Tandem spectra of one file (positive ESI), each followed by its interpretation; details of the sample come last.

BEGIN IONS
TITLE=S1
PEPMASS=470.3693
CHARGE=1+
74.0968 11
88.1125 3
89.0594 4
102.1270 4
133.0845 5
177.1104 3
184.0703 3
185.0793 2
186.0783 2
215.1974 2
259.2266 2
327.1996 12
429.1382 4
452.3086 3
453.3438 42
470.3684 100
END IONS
Ion formula C23H52NO8+; adduct and structure open. Class: Organooxygen compounds. Confidence 0.98. Retention 1.0 min.
Annotated peaks: m/z 89.0594 C4H9O2+ | m/z 133.0845 C6H13O3+ | m/z 177.1104 C8H17O4+ | m/z 185.0793 C9H13O4+ | m/z 327.1996 C14H31O8+ | m/z 453.3438 C23H49O8+ | m/z 470.3684 C23H52NO8+ (precursor)

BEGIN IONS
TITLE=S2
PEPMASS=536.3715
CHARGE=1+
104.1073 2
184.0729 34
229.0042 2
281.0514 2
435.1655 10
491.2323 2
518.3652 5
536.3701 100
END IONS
Fragments are those of a lysophosphatidylcholine. Mass fits LPC 19:1, C27H54NO7P, as [M+H]+. Retention 2.0 min.
Annotated peaks: m/z 104.1073 C5H14NO+ | m/z 184.0729 C5H15NO4P+ | m/z 536.3701 C27H55NO7P+ (precursor)

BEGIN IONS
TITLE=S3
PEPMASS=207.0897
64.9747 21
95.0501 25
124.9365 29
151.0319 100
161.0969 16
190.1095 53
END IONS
Unknown. Retention 3.6 min.

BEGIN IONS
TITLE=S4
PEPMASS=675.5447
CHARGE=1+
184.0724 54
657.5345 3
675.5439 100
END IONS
Likely formula C37H75N2O6P ([M+H]+, ion C37H76N2O6P+). Class: Sphingolipids. Confidence 0.98. Retention 5.1 min.
Annotated peaks: m/z 184.0724 C5H15NO4P+ | m/z 657.5345 C37H74N2O5P+ | m/z 675.5439 C37H76N2O6P+ (precursor)

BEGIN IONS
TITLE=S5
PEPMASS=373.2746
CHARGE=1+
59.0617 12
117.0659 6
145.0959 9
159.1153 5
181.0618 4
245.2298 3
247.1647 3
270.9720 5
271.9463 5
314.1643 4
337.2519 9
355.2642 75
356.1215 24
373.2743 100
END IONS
Ion formula C24H37O3+; adduct and structure open. Class: Steroids and steroid derivatives. Confidence 0.98. Retention 5.3 min.
Annotated peaks: m/z 159.1153 C12H15+ | m/z 337.2519 C24H33O+ | m/z 355.2642 C24H35O2+ | m/z 373.2743 C24H37O3+ (precursor)

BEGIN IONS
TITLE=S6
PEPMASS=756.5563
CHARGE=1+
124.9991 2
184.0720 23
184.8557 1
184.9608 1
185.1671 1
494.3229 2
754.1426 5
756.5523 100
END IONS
Level 3: PC 34:3 | C42H78NO8P | [M+H]+. Retention 5.7 min.
Annotated peaks: m/z 124.9991 C2H6O4P+ | m/z 184.0720 C5H15NO4P+ | m/z 494.3229 C24H49NO7P+ | m/z 756.5523 C42H79NO8P+ (precursor)

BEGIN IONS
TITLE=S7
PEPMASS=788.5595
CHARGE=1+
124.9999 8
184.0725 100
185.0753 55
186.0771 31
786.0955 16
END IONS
ether phosphatidylcholine; PC O-38:8; C46H78NO7P; [M+H]+. Retention 6.9 min.
Annotated peaks: m/z 124.9999 C2H6O4P+ | m/z 184.0725 C5H15NO4P+

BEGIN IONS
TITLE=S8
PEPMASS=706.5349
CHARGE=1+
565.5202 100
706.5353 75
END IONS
Ion formula C38H77NO8P+; adduct and structure open. Class: Glycerophospholipids. Confidence 0.98. Retention 7.1 min.
Annotated peaks: m/z 565.5202 C36H69O4+ | m/z 706.5353 C38H77NO8P+ (precursor)

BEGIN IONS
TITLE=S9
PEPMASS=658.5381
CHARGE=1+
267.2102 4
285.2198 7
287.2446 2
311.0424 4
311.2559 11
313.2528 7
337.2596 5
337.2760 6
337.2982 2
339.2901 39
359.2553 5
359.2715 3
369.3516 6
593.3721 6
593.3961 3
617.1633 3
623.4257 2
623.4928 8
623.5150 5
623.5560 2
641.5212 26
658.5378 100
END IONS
Ion formula probably C41H72NO5+. Retention 7.4 min.
Annotated peaks: m/z 267.2102 C20H27+ | m/z 285.2198 C20H29O+ | m/z 311.2559 C19H35O3+ | m/z 313.2528 C22H33O+ | m/z 339.2901 C21H39O3+ | m/z 359.2553 C23H35O3+ | m/z 359.2715 C27H35+ | m/z 369.3516 C27H45+ | m/z 658.5378 C41H72NO5+ (precursor)

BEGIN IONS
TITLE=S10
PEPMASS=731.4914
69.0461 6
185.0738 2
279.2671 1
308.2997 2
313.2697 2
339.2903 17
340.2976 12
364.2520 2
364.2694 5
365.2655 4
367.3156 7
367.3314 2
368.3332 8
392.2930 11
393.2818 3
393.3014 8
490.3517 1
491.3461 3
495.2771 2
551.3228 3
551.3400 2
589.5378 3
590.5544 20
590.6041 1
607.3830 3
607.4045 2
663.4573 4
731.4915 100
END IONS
No annotation. Retention 7.7 min.

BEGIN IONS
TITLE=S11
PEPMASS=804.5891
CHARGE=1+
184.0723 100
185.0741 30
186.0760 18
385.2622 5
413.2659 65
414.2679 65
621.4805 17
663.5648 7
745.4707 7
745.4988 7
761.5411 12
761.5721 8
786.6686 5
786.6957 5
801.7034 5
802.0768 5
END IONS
Ion formula C45H84NNaO7P+; adduct and structure open. Class: Glycerophospholipids. Another ion of the same compound would help confirm this. Confidence 0.97. Retention 8.0 min.
Annotated peaks: m/z 663.5648 C43H76NaO3+ | m/z 761.5411 C43H79NaO7P+

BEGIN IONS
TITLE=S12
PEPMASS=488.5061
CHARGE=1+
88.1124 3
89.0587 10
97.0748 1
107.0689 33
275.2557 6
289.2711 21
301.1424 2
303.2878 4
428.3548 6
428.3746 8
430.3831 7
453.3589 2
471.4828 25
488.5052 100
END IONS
Likely formula C30H62O3 ([M+NH4]+, ion C30H66NO3+). Class: Organooxygen compounds. Confidence 0.91. Retention 8.1 min.
Chance of each structure for C30H62O3 [M+NH4]+: 1-[2-(2-tridecoxyethoxy)ethoxy]tridecane, CCCCCCCCCCCCCOCCOCCOCCCCCCCCCCCCC: 22% | 1-[2-(2-dodecoxyethoxy)ethoxy]tetradecane, CCCCCCCCCCCCCCOCCOCCOCCCCCCCCCCCC: 9% | CCCCCCCCCCCCCCCCCCCCCCCCCCOCCOCCO (in silico): 4% | not listed: 65%
Annotated peaks: m/z 107.0689 C4H11O3+ | m/z 275.2557 C16H35O3+ | m/z 289.2711 C17H37O3+ | m/z 303.2878 C18H39O3+ | m/z 488.5052 C30H66NO3+ (precursor)

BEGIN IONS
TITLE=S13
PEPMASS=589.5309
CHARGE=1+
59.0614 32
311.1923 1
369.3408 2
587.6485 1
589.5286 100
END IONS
Ion formula C37H69N2O3+; adduct and structure open. Another ion of the same compound would help confirm this. Confidence 0.94. Retention 8.3 min.
Annotated peaks: m/z 59.0614 C2H7N2+ | m/z 589.5286 C37H69N2O3+ (precursor)

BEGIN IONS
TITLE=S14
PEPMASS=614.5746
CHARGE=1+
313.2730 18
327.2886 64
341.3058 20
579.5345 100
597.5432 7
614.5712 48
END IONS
[M+NH4]+ of DG 17:0_17:0, C37H72O5 (rule-based lipid annotation). Retention 8.4 min.
Annotated peaks: m/z 313.2730 C19H37O3+ | m/z 327.2886 C20H39O3+ | m/z 341.3058 C21H41O3+ | m/z 579.5345 C37H71O4+ | m/z 597.5432 C37H73O5+ | m/z 614.5712 C37H76NO5+ (precursor)

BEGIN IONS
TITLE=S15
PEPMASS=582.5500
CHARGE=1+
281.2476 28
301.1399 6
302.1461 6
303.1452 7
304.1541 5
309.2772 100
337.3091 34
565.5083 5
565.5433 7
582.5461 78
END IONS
Likely formula C36H68O4 ([M+NH4]+, ion C36H72NO4+). Confidence 0.97. Retention 9.1 min.
Annotated peaks: m/z 281.2476 C18H33O2+ | m/z 309.2772 C20H37O2+ | m/z 337.3091 C22H41O2+ | m/z 582.5461 C36H72NO4+ (precursor)

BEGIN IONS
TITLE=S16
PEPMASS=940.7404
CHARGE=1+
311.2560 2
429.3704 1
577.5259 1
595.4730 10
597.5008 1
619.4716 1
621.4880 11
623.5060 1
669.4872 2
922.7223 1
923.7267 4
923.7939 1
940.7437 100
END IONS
Ion formula C61H98NO6+; adduct and structure open. Class: Glycerolipids. Confidence 0.99. Retention 9.7 min.
Annotated peaks: m/z 311.2560 C19H35O3+ | m/z 429.3704 C29H49O2+ | m/z 595.4730 C39H63O4+ | m/z 597.5008 C43H65O+ | m/z 619.4716 C41H63O4+ | m/z 621.4880 C41H65O4+ | m/z 669.4872 C45H65O4+ | m/z 922.7223 C61H96NO5+ | m/z 940.7437 C61H98NO6+ (precursor)

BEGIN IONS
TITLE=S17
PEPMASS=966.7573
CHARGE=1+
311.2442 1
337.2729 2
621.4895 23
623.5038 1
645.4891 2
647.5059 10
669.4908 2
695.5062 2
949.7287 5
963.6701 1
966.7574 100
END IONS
Ion formula C63H100NO6+; adduct and structure open. Class: Glycerolipids. Confidence 0.99. Retention 9.8 min.
Annotated peaks: m/z 337.2729 C21H37O3+ | m/z 623.5038 C41H67O4+ | m/z 645.4891 C43H65O4+ | m/z 647.5059 C43H67O4+ | m/z 669.4908 C45H65O4+ | m/z 695.5062 C47H67O4+ | m/z 949.7287 C63H97O6+ | m/z 966.7574 C63H100NO6+ (precursor)

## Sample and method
Source: Mus musculus
Study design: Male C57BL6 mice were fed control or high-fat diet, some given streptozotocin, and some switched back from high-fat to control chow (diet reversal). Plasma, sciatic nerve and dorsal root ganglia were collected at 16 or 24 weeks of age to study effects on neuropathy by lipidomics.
Sample metadata: strain: C57BL/6; material: plasma; treatment: high-fat diet plus streptozotocin, diet reversed to control; time: 24 weeks of age
Study: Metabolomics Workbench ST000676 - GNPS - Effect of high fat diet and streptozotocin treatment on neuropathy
